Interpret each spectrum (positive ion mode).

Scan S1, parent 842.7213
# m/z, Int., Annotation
95.085, 32, C7H11+
109.101, 25, C8H13+
119.085, 17, C9H11+
121.101, 24, C9H13+
133.101, 17, C10H13+
135.117, 19, C10H15+
161.132, 16, C12H17+
203.179, 22, C15H23+
521.456, 100, C33H61O4+
543.441, 16, C35H59O4+
549.487, 39, C35H65O4+
569.457, 21, C37H61O4+
571.472, 19, C37H63O4+
597.487, 16, C39H65O4+
Best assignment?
Level 3: TG 50:5 | C53H92O6 | [M+NH4]+. It comes off at 26.5 min.

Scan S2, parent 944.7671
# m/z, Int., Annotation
91.054, 92, C7H7+
93.069, 65, C7H9+
95.085, 86, C7H11+
105.070, 73, C8H9+
117.070, 56, C9H9+
119.085, 100, C9H11+
121.101, 73, C9H13+
131.085, 73, C10H11+
133.101, 88, C10H13+
135.117, 54, C10H15+
203.179, 97, C15H23+
337.273, 81, C21H37O3+
339.289, 87, C21H39O3+
623.503, 91, C41H67O4+
Best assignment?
Level 3: TG 58:10 | C61H98O6 | [M+NH4]+. Sum composition; the individual chains are not resolved. It comes off at 26.6 min.

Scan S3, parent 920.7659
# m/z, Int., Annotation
93.069, 30, C7H9+
95.085, 62, C7H11+
109.101, 40, C8H13+
119.085, 37, C9H11+
121.101, 39, C9H13+
133.101, 42, C10H13+
135.117, 30, C10H15+
203.179, 43, C15H23+
263.237, 35, C18H31O+
337.274, 70, C21H37O3+
599.503, 100, C39H67O4+
600.507, 73, 
623.503, 52, C41H67O4+
624.506, 41, 
Which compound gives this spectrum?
[M+NH4]+ of TG 56:8, C59H98O6 (rule-based lipid annotation). Only the total of carbons and double bonds is known. It comes off at 26.6 min.

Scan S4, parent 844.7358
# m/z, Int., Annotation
95.085, 16, C7H11+
109.101, 11, C8H13+
121.101, 14, C9H13+
123.117, 9, C9H15+
135.117, 12, C10H15+
137.132, 6, C10H17+
149.132, 7, C11H17+
219.211, 6, C16H27+
237.221, 18, C16H29O+
263.237, 12, C18H31O+
545.456, 15, C35H61O4+
547.471, 84, C35H63O4+
573.487, 100, C37H65O4+
601.519, 14, C39H69O4+
Identity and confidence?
[M+NH4]+ of TG 50:4, C53H94O6 (rule-based lipid annotation). It comes off at 26.6 min.

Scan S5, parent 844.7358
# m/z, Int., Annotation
95.085, 26, C7H11+
109.101, 19, C8H13+
121.101, 16, C9H13+
123.117, 13, C9H15+
135.117, 14, C10H15+
211.205, 9, C14H27O+
261.221, 14, C18H29O+
263.236, 16, C18H31O+
545.456, 26, C35H61O4+
547.471, 100, C35H63O4+
549.487, 56, C35H65O4+
571.471, 30, C37H63O4+
573.487, 40, C37H65O4+
599.502, 60, C39H67O4+
Identity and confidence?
[M+NH4]+ of TG 50:4, C53H94O6 (rule-based lipid annotation). Sum composition; the individual chains are not resolved. It comes off at 26.7 min.

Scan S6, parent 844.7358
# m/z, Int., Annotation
545.472, 15, 
547.472, 37, C35H63O4+
549.470, 30, 
571.472, 17, C37H63O4+
573.478, 21, 
575.505, 5, C37H67O4+
599.514, 37, 
601.450, 4, 
809.732, 14, 
827.690, 100, 
Identity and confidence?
triacylglycerol; TG 50:4; C53H94O6; [M+NH4]+. It comes off at 26.8 min.

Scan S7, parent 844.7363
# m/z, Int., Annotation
95.085, 41, C7H11+
109.101, 28, C8H13+
121.101, 29, C9H13+
123.117, 20, C9H15+
135.117, 23, C10H15+
313.273, 35, C19H37O3+
545.456, 27, C35H61O4+
547.472, 32, C35H63O4+
549.487, 100, C35H65O4+
551.503, 37, C35H67O4+
571.472, 82, C37H63O4+
573.487, 41, C37H65O4+
575.503, 22, C37H67O4+
599.503, 25, C39H67O4+
Annotation?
Level 3: TG 50:4 | C53H94O6 | [M+NH4]+. Only the total of carbons and double bonds is known. It comes off at 26.9 min.

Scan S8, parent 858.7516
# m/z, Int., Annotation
95.085, 19, C7H11+
109.101, 14, C8H13+
121.101, 8, C9H13+
123.117, 11, C9H15+
135.117, 8, C10H15+
137.132, 6, C10H17+
225.221, 7, C15H29O+
263.237, 16, C18H31O+
559.472, 9, C36H63O4+
561.488, 100, C36H65O4+
563.503, 10, C36H67O4+
573.488, 9, C37H65O4+
587.503, 9, C38H67O4+
599.503, 47, C39H67O4+
Identity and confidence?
Lipid: TG 51:4 (C54H96O6, [M+NH4]+). Only the total of carbons and double bonds is known. It comes off at 27.0 min.

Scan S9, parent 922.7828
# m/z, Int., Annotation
287.215, 2, 
313.296, 4, 
575.513, 24, 
599.522, 5, C36H71O6+
601.521, 65, C42H67NO+•
603.493, 2, 
623.537, 17, C42H71O3+
625.523, 28, 
627.485, 3, 
649.512, 25, 
651.542, 3, 
887.753, 7, 
905.754, 100, C59H101O6+
906.489, 2, 
Best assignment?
The ion is C59H104NO6+. Likely class: Glycerolipids. It comes off at 27.0 min.

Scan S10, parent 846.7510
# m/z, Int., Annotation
95.085, 15, C7H11+
97.101, 7, C7H13+
109.101, 10, C8H13+
121.101, 11, C9H13+
123.117, 7, C9H15+
135.117, 14, C10H15+
149.132, 6, C11H17+
219.211, 6, C16H27+
237.221, 16, C16H29O+
265.252, 12, C18H33O+
547.472, 77, C35H63O4+
549.487, 15, C35H65O4+
575.503, 100, C37H67O4+
601.519, 12, C39H69O4+
Best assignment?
triacylglycerol; TG 50:3; C53H96O6; [M+NH4]+. Only the total of carbons and double bonds is known. It comes off at 27.1 min.

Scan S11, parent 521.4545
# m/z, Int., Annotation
95.085, 39, C7H11+
97.101, 16, C7H13+
109.101, 35, C8H13+
111.117, 8, C8H15+
121.101, 18, C9H13+
123.117, 14, C9H15+
135.117, 18, C10H15+
137.132, 5, C10H17+
149.132, 8, C11H17+
183.174, 15, C12H23O+
237.221, 5, C16H29O+
247.242, 5, C18H31+
265.252, 11, C18H33O+
521.456, 100, C33H61O4+ precursor
What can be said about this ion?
Ion C33H61O4+, likely [M+H-H2O]+ of C33H62O5; structure open. Likely class: Glycerolipids. It comes off at 27.1 min.

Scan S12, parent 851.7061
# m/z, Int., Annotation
547.472, 5, C35H63O4+
549.487, 11, C35H65O4+
550.492, 3, 
569.454, 6, 
571.470, 10, 
572.472, 3, 
573.487, 6, C37H65O4+
575.503, 6, C37H67O4+
595.470, 8, C37H64NaO4+
596.473, 2, 
597.485, 7, 
601.519, 4, C39H69O4+
623.501, 6, C39H68NaO4+
851.709, 100, C53H96NaO6+ precursor
Which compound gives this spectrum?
Ion C53H96NaO6+, likely [M+Na]+ of C53H96O6; structure open. Likely class: Glycerolipids. It comes off at 27.1 min.

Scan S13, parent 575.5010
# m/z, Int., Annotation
93.069, 15, C7H9+
95.085, 74, C7H11+
97.101, 23, C7H13+
107.085, 14, C8H11+
109.101, 46, C8H13+
111.117, 10, C8H15+
121.101, 36, C9H13+
123.117, 31, C9H15+
135.117, 30, C10H15+
137.132, 17, C10H17+
149.132, 18, C11H17+
237.221, 12, C16H29O+
263.237, 19, C18H31O+
575.502, 100, C37H67O4+ precursor
Annotation?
The ion is C37H67O4+. Likely class: Glycerolipids. It comes off at 27.1 min.

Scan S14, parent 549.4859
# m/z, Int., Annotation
95.085, 68, C7H11+
97.101, 28, C7H13+
107.085, 10, C8H11+
109.101, 46, C8H13+
111.117, 15, C8H15+
121.101, 31, C9H13+
123.117, 29, C9H15+
135.117, 32, C10H15+
137.132, 16, C10H17+
149.132, 13, C11H17+
211.205, 11, C14H27O+
237.221, 15, C16H29O+
265.252, 9, C18H33O+
549.487, 100, C35H65O4+ precursor
What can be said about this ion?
The ion is C35H65O4+. It comes off at 27.2 min.

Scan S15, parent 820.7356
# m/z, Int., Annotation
95.085, 24, C7H11+
109.101, 20, C8H13+
123.117, 12, C9H15+
137.132, 8, C10H17+
211.206, 12, C14H27O+
239.237, 10, C16H31O+
263.237, 11, C18H31O+
521.456, 41, C33H61O4+
523.471, 100, C33H63O4+
547.471, 96, C35H63O4+
549.487, 23, C35H65O4+
575.503, 80, C37H67O4+
577.517, 9, C37H69O4+
603.534, 13, C39H71O4+
Identity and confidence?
Level 3: TG 48:2 | C51H94O6 | [M+NH4]+. It comes off at 27.2 min.

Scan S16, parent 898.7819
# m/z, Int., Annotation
93.069, 7, C7H9+
95.085, 18, C7H11+
107.085, 5, C8H11+
109.101, 12, C8H13+
121.101, 11, C9H13+
123.117, 9, C9H15+
135.117, 9, C10H15+
149.133, 7, C11H17+
247.244, 5, 
263.236, 13, C18H31O+
265.252, 11, C18H33O+
599.502, 63, C39H67O4+
601.518, 100, C39H69O4+
603.537, 10, 
Best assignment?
Lipid: TG 54:5 (C57H100O6, [M+NH4]+). Sum composition; the individual chains are not resolved. It comes off at 27.2 min.

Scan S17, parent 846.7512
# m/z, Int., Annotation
95.085, 22, C7H11+
97.101, 8, C7H13+
109.101, 17, C8H13+
121.101, 12, C9H13+
123.117, 12, C9H15+
135.117, 11, C10H15+
237.221, 10, C16H29O+
239.237, 7, C16H31O+
263.237, 13, C18H31O+
547.471, 42, C35H63O4+
549.487, 100, C35H65O4+
573.487, 70, C37H65O4+
575.503, 57, C37H67O4+
601.519, 37, C39H69O4+
Identity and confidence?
[M+NH4]+ of TG 50:3, C53H96O6 (rule-based lipid annotation). It comes off at 27.2 min.

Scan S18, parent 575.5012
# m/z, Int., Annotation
93.069, 12, C7H9+
95.085, 67, C7H11+
97.101, 17, C7H13+
107.085, 11, C8H11+
109.101, 45, C8H13+
121.101, 19, C9H13+
123.117, 30, C9H15+
133.101, 10, C10H13+
135.117, 16, C10H15+
137.132, 15, C10H17+
149.132, 10, C11H17+
239.237, 13, C16H31O+
263.237, 23, C18H31O+
575.503, 100, C37H67O4+ precursor
Annotation?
The ion is C37H67O4+. Likely class: Glycerolipids. It comes off at 27.3 min.

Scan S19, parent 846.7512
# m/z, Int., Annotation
95.085, 23, C7H11+
109.101, 17, C8H13+
121.101, 13, C9H13+
123.117, 12, C9H15+
163.148, 11, C12H19+
239.237, 19, C16H31O+
243.210, 11, C18H27+
261.221, 11, C18H29O+
313.273, 33, C19H37O3+
547.471, 15, C35H63O4+
549.487, 28, C35H65O4+
551.503, 87, C35H67O4+
573.487, 100, C37H65O4+
575.503, 22, C37H67O4+
Which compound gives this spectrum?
[M+NH4]+ of TG 50:3, C53H96O6 (rule-based lipid annotation). It comes off at 27.4 min.

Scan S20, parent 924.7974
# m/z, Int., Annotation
95.085, 60, C7H11+
109.101, 47, C8H13+
121.101, 37, C9H13+
131.085, 29, C10H11+
133.101, 31, C10H13+
135.117, 39, C10H15+
265.252, 40, C18H33O+
339.289, 64, C21H39O3+
575.502, 46, C37H67O4+
577.518, 82, C37H69O4+
603.533, 80, C39H71O4+
625.518, 100, C41H69O4+
627.535, 30, C41H71O4+
651.533, 72, C43H71O4+
What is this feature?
Lipid: TG 56:6 (C59H102O6, [M+NH4]+). It comes off at 27.5 min.

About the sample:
Species: Homo sapiens
Acquired on: LTQ Velos ETD
Method: LC-MS/MS lipidomics positive mode
Material: blood plasma
Clinical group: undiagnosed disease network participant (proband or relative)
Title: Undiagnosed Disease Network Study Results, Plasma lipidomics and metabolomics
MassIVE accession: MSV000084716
